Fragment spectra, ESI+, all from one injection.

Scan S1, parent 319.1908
large [above 50% of base peak]: 109.065 [C7H9O+]; 165.127 [C11H17O+]; 319.191 [C19H27O4+ precursor]
medium [10-50%]: 81.070 [C6H9+]; 93.070 [C7H9+]; 95.049 [C6H7O+]; 95.086 [C7H11+]; 107.086 [C8H11+]; 109.101 [C8H13+]; 111.044 [C6H7O2+]; 119.086 [C9H11+]; 121.101; 133.101 [C10H13+]; 135.117 [C10H15+]; 139.039 [C7H7O3+]; 155.070 [C8H11O3+]; 163.112 [C11H15O+]; 179.070 [C10H11O3+]; 189.127 [C13H17O+]; 191.143 [C13H19O+]; 245.117 [C15H17O3+]; 301.180 [C19H25O3+]; 301.217
small [below 10%]: 105.070 [C8H9+]; 135.080 [C9H11O+]; 137.096 [C9H13O+]; 145.101 [C11H13+]; 229.159 [C16H21O+]
ID: Composition C19H27O4+; not identified further. RT 457 s.

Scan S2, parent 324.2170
large [above 50% of base peak]: 231.138 [C15H19O2+]; 289.180 [C18H25O3+]
medium [10-50%]: 95.086 [C7H11+]; 99.044 [C5H7O2+]; 109.065 [C7H9O+]; 137.096 [C9H13O+]; 151.075 [C9H11O2+]; 187.112; 189.127 [C13H17O+]; 222.113 [C12H16NO3+]; 229.159 [C16H21O+]; 271.169 [C18H23O2+]; 307.190 [C18H27O4+]
small [below 10%]: 107.086 [C8H11+]; 109.101 [C8H13+]; 111.080 [C7H11O+]; 113.096 [C7H13O+]; 119.085 [C9H11+]; 135.080 [C9H11O+]; 145.101 [C11H13+]; 147.080 [C10H11O+]; 171.117 [C13H15+]; 175.112 [C12H15O+]; 179.107 [C11H15O2+]; 211.148 [C16H19+]; 213.128 [C15H17O+]; 233.153 [C15H21O2+]; 240.123 [C12H18NO4+]
ID: Composition C18H30NO4+; not identified further. RT 471 s.

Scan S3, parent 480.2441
large [above 50% of base peak]: 83.049 [C5H7O+]; 87.044 [C4H7O2+]; 155.070 [C8H11O3+]
medium [10-50%]: 101.060 [C5H9O2+]; 105.055 [C4H9O3+]; 169.086 [C9H13O3+]; 173.081 [C8H13O4+]; 187.097 [C9H15O4+]; 191.091 [C8H15O5+]; 259.117 [C12H19O6+]; 273.133 [C13H21O6+]
small [below 10%]: 93.070; 95.086; 107.086; 109.065; 109.101; 121.101; 135.081; 205.107 [C9H17O5+]; 241.106; 255.122 [C13H19O5+]; 277.128 [C12H21O7+]; 291.144 [C13H23O7+]; 359.170 [C17H27O8+]; 377.181 [C17H29O9+]; 399.220; 427.209; 445.226
ID: Likely formula C21H34O11 ([M+NH4]+, ion C21H38NO11+). Likely class: Carboxylic acids and derivatives. RT 472 s.

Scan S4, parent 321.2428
large [above 50% of base peak]: 321.242 [C20H33O3+ precursor]
medium [10-50%]: 81.070 [C6H9+]; 83.049 [C5H7O+]; 85.065 [C5H9O+]; 93.070 [C7H9+]; 95.049 [C6H7O+]; 95.086 [C7H11+]; 101.060 [C5H9O2+]; 105.070 [C8H9+]; 107.086 [C8H11+]; 109.065 [C7H9O+]; 109.101 [C8H13+]; 111.081 [C7H11O+]; 119.086 [C9H11+]; 121.101; 133.101 [C10H13+]; 135.080 [C9H11O+]; 135.117 [C10H15+]; 139.112 [C9H15O+]; 145.101 [C11H13+]; 149.096 [C10H13O+]; 159.117 [C12H15+]; 161.096 [C11H13O+]; 163.112 [C11H15O+]; 165.127 [C11H17O+]; 303.159; 303.195; 303.231 [C20H31O2+]
ID: Likely formula C20H32O3 ([M+H]+, ion C20H33O3+). RT 466 s.

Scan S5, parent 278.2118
large [above 50% of base peak]: 218.191 [C15H24N+]
medium [10-50%]: 91.054 [C7H7+]; 117.070 [C9H9+]; 120.081 [C8H10N+]; 261.149
small [below 10%]: 81.070; 97.101; 105.070 [C8H9+]; 109.101; 114.128; 119.086; 131.086 [C10H11+]; 137.096 [C9H13O+]; 145.101; 159.081; 161.096; 189.091; 215.143; 243.138; 278.213 [C17H28NO2+ precursor]
ID: Likely formula C17H27NO2 ([M+H]+, ion C17H28NO2+). RT 457 s.

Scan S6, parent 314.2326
large [above 50% of base peak]: 85.029 [C4H5O2+]
medium [10-50%]: 153.127 [C10H17O+]; 171.138 [C10H19O2+]; 255.159 [C14H23O4+]; 314.234 [C17H32NO4+ precursor]
small [below 10%]: 81.070; 93.070; 95.086; 107.086; 144.102; 162.113; 163.075; 176.070; 210.157; 265.143; 279.160
ID: Lipid: CAR 10:1 (C17H31NO4, [M+H]+). RT 470 s.

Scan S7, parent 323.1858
large [above 50% of base peak]: 81.070 [C6H9+]; 95.086 [C7H11+]; 99.044 [C5H7O2+]; 107.086 [C8H11+]; 109.065 [C7H9O+]; 109.101 [C8H13+]; 151.075 [C9H11O2+]; 193.122 [C12H17O2+]; 287.164 [C18H23O3+]; 305.175 [C18H25O4+]; 323.186 [C18H27O5+ precursor]
medium [10-50%]: 75.044 [C3H7O2+]; 93.070 [C7H9+]; 95.049 [C6H7O+]; 97.065 [C6H9O+]; 105.070 [C8H9+]; 111.080 [C7H11O+]; 119.086 [C9H11+]; 121.101; 123.080 [C8H11O+]; 133.101 [C10H13+]; 135.080 [C9H11O+]; 137.060 [C8H9O2+]; 145.101 [C11H13+]; 149.096 [C10H13O+]; 159.117 [C12H15+]; 245.154 [C16H21O2+]; 263.165 [C16H23O3+]
ID: Composition C18H27O5+; not identified further. RT 458 s.

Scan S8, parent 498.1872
large [above 50% of base peak]: 396.155 [C21H22N3O5+]; 498.186 [C25H28N3O8+ precursor]
medium [10-50%]: 378.145 [C21H20N3O4+]; 424.150 [C22H22N3O6+]; 438.166 [C23H24N3O6+]; 456.177 [C23H26N3O7+]; 466.161 [C24H24N3O7+]
small [below 10%]: 93.070; 95.049; 95.086; 107.086; 109.065; 133.101; 135.080; 227.120; 269.129 [C16H17N2O2+]; 285.124 [C16H17N2O3+]; 286.131; 287.139 [C16H19N2O3+]; 289.082; 323.131; 336.134 [C19H18N3O3+]; 350.150; 379.128 [C21H19N2O5+]; 380.161 [C21H22N3O4+]; 388.129; 406.139 [C22H20N3O5+]; 422.171
ID: Likely formula C25H27N3O8 ([M+H]+, ion C25H28N3O8+). RT 472 s.

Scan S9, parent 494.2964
large [above 50% of base peak]: 81.070 [C6H9+]; 85.065 [C5H9O+]; 95.086 [C7H11+]; 99.080 [C6H11O+]; 201.164 [C15H21+]; 279.196; 297.206 [C17H29O4+]; 339.217
medium [10-50%]: 101.060 [C5H9O2+]; 105.070 [C8H9+]; 107.086 [C8H11+]; 119.086 [C9H11+]; 121.101; 131.086 [C10H11+]; 133.101 [C10H13+]; 135.117 [C10H15+]; 145.101 [C11H13+]; 155.070 [C8H11O3+]; 159.117 [C12H15+]; 165.091 [C10H13O2+]; 175.148 [C13H19+]; 183.101 [C10H15O3+]; 219.174 [C15H23O+]; 229.159 [C16H21O+]; 237.185 [C15H25O2+]; 247.170 [C16H23O2+]; 325.201; 357.227 [C19H33O6+]
ID: Likely formula C23H40O10 ([M+NH4]+, ion C23H44NO10+). RT 460 s.

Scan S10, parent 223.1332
large [above 50% of base peak]: 97.028 [C5H5O2+]; 181.122 [C11H17O2+]; 223.133 [C13H19O3+ precursor]
medium [10-50%]: 81.070 [C6H9+]; 93.070 [C7H9+]; 95.086 [C7H11+]; 97.065 [C6H9O+]; 105.070 [C8H9+]; 107.086 [C8H11+]; 109.065 [C7H9O+]; 119.086 [C9H11+]; 121.101; 123.080 [C8H11O+]; 125.060 [C7H9O2+]; 125.096 [C8H13O+]; 135.081 [C9H11O+]; 135.117 [C10H15+]; 137.096 [C9H13O+]; 139.112 [C9H15O+]; 145.101 [C11H13+]; 153.127 [C10H17O+]; 159.117 [C12H15+]; 163.112 [C11H15O+]; 165.091 [C10H13O2+]; 177.127 [C12H17O+]; 205.122 [C13H17O2+]
small [below 10%]: 109.101 [C8H13+]; 147.080 [C10H11O+]
ID: Composition C13H19O3+; not identified further. May be an in-source fragment. RT 465 s.

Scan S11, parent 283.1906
large [above 50% of base peak]: 265.180 [C16H25O3+]
medium [10-50%]: 145.101 [C11H13+]; 205.159 [C14H21O+]; 219.175 [C15H23O+]; 247.169 [C16H23O2+]
small [below 10%]: 81.070; 93.070; 95.086; 99.080; 107.086 [C8H11+]; 109.101; 111.044; 119.086; 121.101; 131.086; 135.080; 135.117; 149.096 [C10H13O+]; 159.117; 163.112; 179.143; 181.122; 191.107; 201.164 [C15H21+]; 205.125; 209.117
ID: Likely formula C16H26O4 ([M+H]+, ion C16H27O4+). RT 460 s.

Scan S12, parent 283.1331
large [above 50% of base peak]: 283.133 [C18H19O3+ precursor]
medium [10-50%]: 95.086 [C7H11+]; 161.060 [C10H9O2+]
small [below 10%]: 81.070 [C6H9+]; 93.070 [C7H9+]; 95.049 [C6H7O+]; 105.070 [C8H9+]; 107.086 [C8H11+]; 109.065 [C7H9O+]; 109.101 [C8H13+]; 119.085 [C9H11+]; 121.065 [C8H9O+]; 121.101; 123.080 [C8H11O+]; 133.101 [C10H13+]; 145.065 [C10H9O+]; 145.101 [C11H13+]; 157.065 [C11H9O+]; 159.117 [C12H15+]; 187.039 [C11H7O3+]; 205.122; 219.117 [C17H15+]; 223.112 [C16H15O+]; 229.102; 237.128 [C17H17O+]; 247.112 [C18H15O+]; 247.169; 265.122 [C18H17O2+]
ID: Composition C18H19O3+; not identified further. RT 468 s.

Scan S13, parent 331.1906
large [above 50% of base peak]: 331.190 [C20H27O4+ precursor]
medium [10-50%]: 81.070 [C6H9+]; 93.070 [C7H9+]; 95.049 [C6H7O+]; 95.086 [C7H11+]; 105.070 [C8H9+]; 107.086 [C8H11+]; 109.065 [C7H9O+]; 109.101 [C8H13+]; 119.086 [C9H11+]; 121.065 [C8H9O+]; 121.101; 135.080 [C9H11O+]; 135.117 [C10H15+]; 145.101 [C11H13+]; 161.096 [C11H13O+]; 163.075 [C10H11O2+]; 163.112 [C11H15O+]; 165.127 [C11H17O+]; 173.096 [C12H13O+]; 175.112 [C12H15O+]; 201.091 [C13H13O2+]; 243.174 [C17H23O+]; 267.175 [C19H23O+]; 271.169 [C18H23O2+]; 285.185 [C19H25O2+]; 295.169 [C20H23O2+]; 313.180 [C20H25O3+]
ID: Composition C20H27O4+; not identified further. RT 469 s.

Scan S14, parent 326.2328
large [above 50% of base peak]: 99.044 [C5H7O2+]; 109.065 [C7H9O+]; 149.096 [C10H13O+]; 273.185 [C18H25O2+]; 291.195 [C18H27O3+]
medium [10-50%]: 93.070 [C7H9+]; 95.049 [C6H7O+]; 95.086 [C7H11+]; 107.086 [C8H11+]; 109.101 [C8H13+]; 119.086 [C9H11+]; 121.101; 123.081 [C8H11O+]; 131.086 [C10H11+]; 133.101 [C10H13+]; 135.081 [C9H11O+]; 137.096 [C9H13O+]; 145.101 [C11H13+]; 159.081 [C11H11O+]; 167.107 [C10H15O2+]; 171.117 [C13H15+]; 173.133 [C13H17+]; 189.127; 207.138 [C13H19O2+]; 215.143 [C15H19O+]; 233.154 [C15H21O2+]; 255.175 [C18H23O+]; 291.159
ID: Composition C18H32NO4+; not identified further. RT 470 s.

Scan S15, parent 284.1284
large [above 50% of base peak]: 91.054 [C7H7+]; 131.049 [C9H7O+]; 181.101 [C14H13+]
medium [10-50%]: 103.054 [C8H7+]; 107.049 [C7H7O+]; 115.054 [C9H7+]; 136.076 [C8H10NO+]; 165.070 [C13H9+]; 166.078 [C13H10+•]; 179.085 [C14H11+]; 224.107 [C15H14NO+]; 242.118 [C15H16NO2+]
small [below 10%]: 79.054 [C6H7+]; 94.065 [C6H8N+]; 95.049; 105.033; 106.065 [C7H8N+]; 120.044; 123.080; 148.076; 153.070; 182.096; 196.112 [C14H14N+]; 197.096; 207.080
ID: Likely formula C17H17NO3 ([M+H]+, ion C17H18NO3+). RT 462 s.

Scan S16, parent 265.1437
large [above 50% of base peak]: 177.091 [C11H13O2+]; 205.159
medium [10-50%]: 81.070 [C6H9+]; 93.070 [C7H9+]; 95.086 [C7H11+]; 105.070 [C8H9+]; 107.086 [C8H11+]; 109.065 [C7H9O+]; 109.101 [C8H13+]; 119.085 [C9H11+]; 121.101; 123.081 [C8H11O+]; 133.101 [C10H13+]; 135.080 [C9H11O+]; 145.101 [C11H13+]; 147.080 [C10H11O+]; 149.096 [C10H13O+]; 159.117 [C12H15+]; 163.112 [C11H15O+]; 187.112 [C13H15O+]; 191.107 [C12H15O2+]; 201.127 [C14H17O+]; 205.123 [C13H17O2+]; 219.138 [C14H19O2+]; 229.123 [C15H17O2+]; 247.133 [C15H19O3+]; 247.169; 265.143 [C15H21O4+ precursor]
ID: Composition C15H21O4+; not identified further. RT 465 s.

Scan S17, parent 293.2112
large [above 50% of base peak]: 99.044 [C5H7O2+]; 147.117 [C11H15+]; 155.107 [C9H15O2+]
medium [10-50%]: 81.070 [C6H9+]; 85.065 [C5H9O+]; 93.070 [C7H9+]; 95.086 [C7H11+]; 97.065 [C6H9O+]; 105.070 [C8H9+]; 107.086 [C8H11+]; 109.065 [C7H9O+]; 109.101 [C8H13+]; 119.086 [C9H11+]; 121.101; 133.101 [C10H13+]; 137.096 [C9H13O+]; 145.101 [C11H13+]; 149.096 [C10H13O+]; 157.101 [C12H13+]; 159.117 [C12H15+]; 165.127 [C11H17O+]; 171.117; 173.132 [C13H17+]; 197.132 [C15H17+]; 199.148 [C15H19+]; 257.190 [C18H25O+]; 275.200 [C18H27O2+]; 293.210 [C18H29O3+ precursor]
ID: Composition C18H29O3+; not identified further. RT 471 s.

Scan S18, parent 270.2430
large [above 50% of base peak]: 238.217 [C15H28NO+]; 270.243 [C16H32NO2+ precursor]
medium [10-50%]: 96.081 [C6H10N+]; 111.117 [C8H15+]; 128.107 [C7H14NO+]; 143.143 [C9H19O+]; 189.127; 206.190 [C14H24N+]; 207.138
small [below 10%]: 81.070 [C6H9+]; 83.086 [C6H11+]; 90.055 [C3H8NO2+]; 93.070 [C7H9+]; 95.086 [C7H11+]; 99.044 [C5H7O2+]; 107.086 [C8H11+]; 109.101 [C8H13+]; 111.044 [C6H7O2+]; 119.086 [C9H11+]; 133.101 [C10H13+]; 137.096 [C9H13O+]; 161.133; 163.112; 181.122; 193.122; 217.123; 235.133; 253.144
ID: Composition C16H32NO2+; not identified further. RT 463 s.

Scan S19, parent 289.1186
large [above 50% of base peak]: 289.118 [C15H17N2O4+ precursor]
medium [10-50%]: 243.114; 271.108 [C15H15N2O3+]
small [below 10%]: 83.051; 93.072; 95.087; 99.046; 107.087; 109.067; 135.082; 145.101 [C11H13+]; 149.096 [C10H13O+]; 159.117 [C12H15+]; 173.096 [C12H13O+]; 175.124; 186.055 [C11H8NO2+]; 187.111 [C13H15O+]; 188.094 [C11H12N2O+•]; 189.127 [C13H17O+]; 203.119 [C12H15N2O+]; 213.127; 229.098 [C13H13N2O2+]; 229.159; 231.138; 247.169; 261.124 [C14H17N2O3+]; 271.134; 271.170
ID: Likely formula C15H16N2O4 ([M+H]+, ion C15H17N2O4+). RT 460 s.

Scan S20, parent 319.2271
large [above 50% of base peak]: 109.065 [C7H9O+]; 109.101 [C8H13+]; 165.128 [C11H17O+]
medium [10-50%]: 81.070 [C6H9+]; 93.070 [C7H9+]; 95.049 [C6H7O+]; 95.086 [C7H11+]; 107.086 [C8H11+]; 111.044 [C6H7O2+]; 119.086 [C9H11+]; 121.101; 133.101 [C10H13+]; 135.080 [C9H11O+]; 135.117 [C10H15+]; 137.096 [C9H13O+]; 139.039 [C7H7O3+]; 145.101 [C11H13+]; 147.117 [C11H15+]; 155.070 [C8H11O3+]; 159.117 [C12H15+]; 163.112 [C11H15O+]; 173.133 [C13H17+]; 179.070 [C10H11O3+]; 191.143 [C13H19O+]; 245.117; 301.180; 301.217 [C20H29O2+]; 319.228 [C20H31O3+ precursor]
ID: Composition C20H31O3+; not identified further. RT 458 s.

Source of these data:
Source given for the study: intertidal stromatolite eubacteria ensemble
MS platform: Q Exactive
Run details: method: C18 reverse phase, positive ESI, Q Exactive; site: S10; setting: stromatolite barrage pool; material: pool water (dissolved organic matter)
Study: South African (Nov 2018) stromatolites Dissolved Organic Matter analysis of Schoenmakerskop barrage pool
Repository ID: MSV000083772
